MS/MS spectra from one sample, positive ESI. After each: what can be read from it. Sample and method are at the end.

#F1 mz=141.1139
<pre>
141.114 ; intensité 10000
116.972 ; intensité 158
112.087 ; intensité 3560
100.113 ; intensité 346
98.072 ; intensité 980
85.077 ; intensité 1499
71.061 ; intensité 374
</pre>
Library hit: Methenamine; C6H12N4; [M+H]+; N12CN3CN(C1)CN(C3)C2. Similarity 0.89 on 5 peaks. It comes off at 1494 s.
Fragment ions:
  71.061 = C3H7N2+ (C3H6N2 lost)
  85.077 = C4H9N2+ (C2H4N2 lost)
  98.072 = C4H8N3+ (C2H5N lost)
  112.087 = C5H10N3+ (CH3N lost)
  141.114 = precursor

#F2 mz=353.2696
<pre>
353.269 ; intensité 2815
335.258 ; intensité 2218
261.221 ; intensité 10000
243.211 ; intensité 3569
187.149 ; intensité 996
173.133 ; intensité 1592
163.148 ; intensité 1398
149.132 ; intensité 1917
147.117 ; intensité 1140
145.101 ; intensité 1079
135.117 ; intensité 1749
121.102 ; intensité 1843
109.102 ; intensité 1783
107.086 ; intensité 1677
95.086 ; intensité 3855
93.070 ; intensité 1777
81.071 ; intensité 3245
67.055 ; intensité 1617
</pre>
Lipid MG 18:3 (C21H36O4, [M+H]+); chains and positions are not fixed. It comes off at 1565 s.
Fragment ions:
  67.055 = C5H7+
  81.071 = C6H9+
  93.070 = C7H9+
  95.086 = C7H11+
  107.086 = C8H11+
  109.102 = C8H13+
  121.102 = C9H13+
  135.117 = C10H15+
  145.101 = C11H13+
  147.117 = C11H15+
  149.132 = C11H17+
  163.148 = C12H19+
  173.133 = C13H17+
  187.149 = C14H19+
  243.211 = C18H27+
  261.221 = C18H29O+ (C3H8O3 lost)
  335.258 = C21H35O3+ (H2O lost)
  353.269 = precursor

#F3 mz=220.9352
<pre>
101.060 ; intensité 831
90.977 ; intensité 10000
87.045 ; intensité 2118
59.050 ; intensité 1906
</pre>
Unknown. It comes off at 1519 s.

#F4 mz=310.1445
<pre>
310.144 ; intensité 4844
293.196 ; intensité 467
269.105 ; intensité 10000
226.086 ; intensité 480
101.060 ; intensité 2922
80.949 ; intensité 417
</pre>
Composition C19H20NO3+; not identified further. It comes off at 1571 s.
Ranked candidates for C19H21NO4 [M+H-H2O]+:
  30% Naloxone, C=CCN1CCC23c4c5ccc(O)c4OC2C(=O)CCC3(O)C1C5
  70% other
Fragment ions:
  101.060 = C5H9O2+
  226.086 = C14H12NO2+ (C5H8O lost)
  269.105 = C16H15NO3+•
  310.144 = precursor

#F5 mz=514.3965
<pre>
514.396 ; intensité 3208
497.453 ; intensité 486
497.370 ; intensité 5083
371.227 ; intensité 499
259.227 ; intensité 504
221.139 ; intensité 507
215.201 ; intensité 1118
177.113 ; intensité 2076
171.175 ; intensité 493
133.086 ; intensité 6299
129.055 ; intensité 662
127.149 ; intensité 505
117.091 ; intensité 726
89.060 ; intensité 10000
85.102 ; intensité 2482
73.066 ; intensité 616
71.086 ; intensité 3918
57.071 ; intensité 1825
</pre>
Likely formula C25H52O9 ([M+NH4]+, ion C25H56NO9+). It comes off at 1569 s.
Ranked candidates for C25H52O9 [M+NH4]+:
  46% CCCCCCCCCOCCOCCOCCOCCOCCOCCOCCOCCO
  3% CC(C)CCCCCCOCCOCCOCCOCCOCCOCCOCCOCCO (in silico)
  51% other
Fragment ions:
  57.071 = C4H9+
  71.086 = C5H11+
  73.066 = C4H9O+
  85.102 = C6H13+
  89.060 = C4H9O2+
  117.091 = C6H13O2+
  127.149 = C9H19+
  129.055 = C6H9O3+
  133.086 = C6H13O3+
  171.175 = C11H23O+
  177.113 = C8H17O4+
  215.201 = C13H27O2+
  221.139 = C10H21O5+
  259.227 = C15H31O3+
  371.227 = C16H35O9+
  497.370 = C25H53O9+ (NH3 lost)
  514.396 = precursor

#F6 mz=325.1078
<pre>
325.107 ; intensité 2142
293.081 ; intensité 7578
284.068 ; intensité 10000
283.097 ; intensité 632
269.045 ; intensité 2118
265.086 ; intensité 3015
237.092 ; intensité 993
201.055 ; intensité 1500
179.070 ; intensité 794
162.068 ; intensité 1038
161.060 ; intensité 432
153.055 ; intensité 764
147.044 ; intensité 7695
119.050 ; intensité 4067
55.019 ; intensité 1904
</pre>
Composition C19H17O5+; not identified further. It comes off at 1501 s.
Fragment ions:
  55.019 = C3H3O+
  119.050 = C8H7O+
  147.044 = C9H7O2+
  153.055 = C8H9O3+
  161.060 = C10H9O2+
  162.068 = C10H10O2+•
  179.070 = C10H11O3+
  201.055 = C12H9O3+
  237.092 = C16H13O2+ (C3H4O3 lost)
  265.086 = C17H13O3+ (C2H4O2 lost)
  269.045 = C15H9O5+ (C4H8 lost)
  283.097 = C17H15O4+ (C2H2O lost)
  284.068 = C16H12O5+•
  293.081 = C18H13O4+ (CH4O lost)
  325.107 = precursor

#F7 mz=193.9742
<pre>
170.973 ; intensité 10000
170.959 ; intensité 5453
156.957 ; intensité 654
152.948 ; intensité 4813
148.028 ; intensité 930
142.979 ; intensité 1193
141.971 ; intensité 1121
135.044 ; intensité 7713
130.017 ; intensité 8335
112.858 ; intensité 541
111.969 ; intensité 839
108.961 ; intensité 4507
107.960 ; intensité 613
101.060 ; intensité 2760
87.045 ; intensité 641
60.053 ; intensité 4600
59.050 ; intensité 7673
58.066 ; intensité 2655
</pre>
Not annotated. It comes off at 1551 s.

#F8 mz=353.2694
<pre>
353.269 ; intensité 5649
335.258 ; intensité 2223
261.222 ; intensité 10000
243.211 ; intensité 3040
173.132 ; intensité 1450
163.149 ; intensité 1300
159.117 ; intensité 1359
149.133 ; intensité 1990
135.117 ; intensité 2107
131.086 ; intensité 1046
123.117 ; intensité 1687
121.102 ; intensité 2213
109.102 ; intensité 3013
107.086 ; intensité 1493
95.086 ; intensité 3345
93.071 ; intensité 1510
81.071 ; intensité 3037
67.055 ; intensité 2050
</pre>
Composition C21H37O4+; not identified further. Class: Fatty Acyls. It comes off at 1471 s.
Fragment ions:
  67.055 = C5H7+
  81.071 = C6H9+
  93.071 = C7H9+
  95.086 = C7H11+
  107.086 = C8H11+
  109.102 = C8H13+
  121.102 = C9H13+
  123.117 = C9H15+
  131.086 = C10H11+
  135.117 = C10H15+
  149.133 = C11H17+
  159.117 = C12H15+
  163.149 = C12H19+
  173.132 = C13H17+
  243.211 = C18H27+
  261.222 = C18H29O+ (C3H8O3 lost)
  335.258 = C21H35O3+ (H2O lost)
  353.269 = precursor

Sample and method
Source: Piper betle
Instrument: Q Exactive
Run details: material: leaf
Title: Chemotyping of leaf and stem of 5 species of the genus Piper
Tags: piper
